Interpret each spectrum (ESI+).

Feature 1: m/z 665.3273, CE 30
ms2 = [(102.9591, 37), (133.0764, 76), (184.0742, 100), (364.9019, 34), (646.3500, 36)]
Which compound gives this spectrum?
No annotation. RT = 75 s

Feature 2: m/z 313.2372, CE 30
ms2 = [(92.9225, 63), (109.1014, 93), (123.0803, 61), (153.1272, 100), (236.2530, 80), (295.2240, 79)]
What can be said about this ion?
Composition C18H33O4+; not identified further. (p = 0.99). RT = 79 s.
Peak formulas, by exact mass: 153.1272 C10H17O+; 123.0803 C8H11O+; 109.1014 C8H13+

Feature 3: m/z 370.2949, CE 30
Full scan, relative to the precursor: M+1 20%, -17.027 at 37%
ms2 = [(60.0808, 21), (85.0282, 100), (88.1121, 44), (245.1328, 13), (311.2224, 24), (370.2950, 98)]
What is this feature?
CAR 14:1, C21H39NO4, [M+H]+; acylcarnitine by its class-specific fragments. RT = 81 s.
Peak formulas, by exact mass: 370.2950 C21H40NO4+ (precursor); 88.1121 C5H14N+; 85.0282 C4H5O2+; 60.0808 C3H10N+

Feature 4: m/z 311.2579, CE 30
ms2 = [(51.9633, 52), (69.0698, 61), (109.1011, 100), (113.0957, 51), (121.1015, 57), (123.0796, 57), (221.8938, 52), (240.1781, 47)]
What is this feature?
Composition C19H35O3+; not identified further. (p = 0.95). RT = 81 s.
Peak formulas, by exact mass: 123.0796 C8H11O+; 121.1015 C9H13+; 113.0957 C7H13O+; 109.1011 C8H13+; 69.0698 C5H9+
Ranked candidates for C19H34O3 [M+H]+: 29% S-Methoprene, COC(C)(C)CCCC(C)CC=CC(C)=CC(=O)OC(C)C; 71% something else

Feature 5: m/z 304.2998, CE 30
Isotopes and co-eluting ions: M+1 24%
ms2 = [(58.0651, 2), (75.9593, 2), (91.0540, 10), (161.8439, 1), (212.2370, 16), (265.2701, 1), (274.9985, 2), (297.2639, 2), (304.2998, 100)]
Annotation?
[M]+ of C21H38N: Benzododecinium, CCCCCCCCCCCC[N+](C)(C)Cc1ccccc1, or an isomer much like it. Class: Benzene and substituted derivatives. (p = 0.92). RT = 85 s.
Peak formulas, by exact mass: 304.2998 C21H38N+ (precursor); 212.2370 C14H30N+ loss of C7H8; 91.0540 C7H7+; 58.0651 C3H8N+
Ranked candidates for C21H38N [M]+: 92% Benzododecinium, CCCCCCCCCCCC[N+](C)(C)Cc1ccccc1; 8% something else

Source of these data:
Sample origin: Caenorhabditis elegans
Mass spectrometer: Thermo Orbitrap ID-X Tribrid
Medium: NGM plates with OP50, 51 mM NaCl
Genotype: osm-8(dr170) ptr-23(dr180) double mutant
Method: positive mode lipidomics, C18
Material: whole worms (day 1 adults)
Time: day 1 adult
This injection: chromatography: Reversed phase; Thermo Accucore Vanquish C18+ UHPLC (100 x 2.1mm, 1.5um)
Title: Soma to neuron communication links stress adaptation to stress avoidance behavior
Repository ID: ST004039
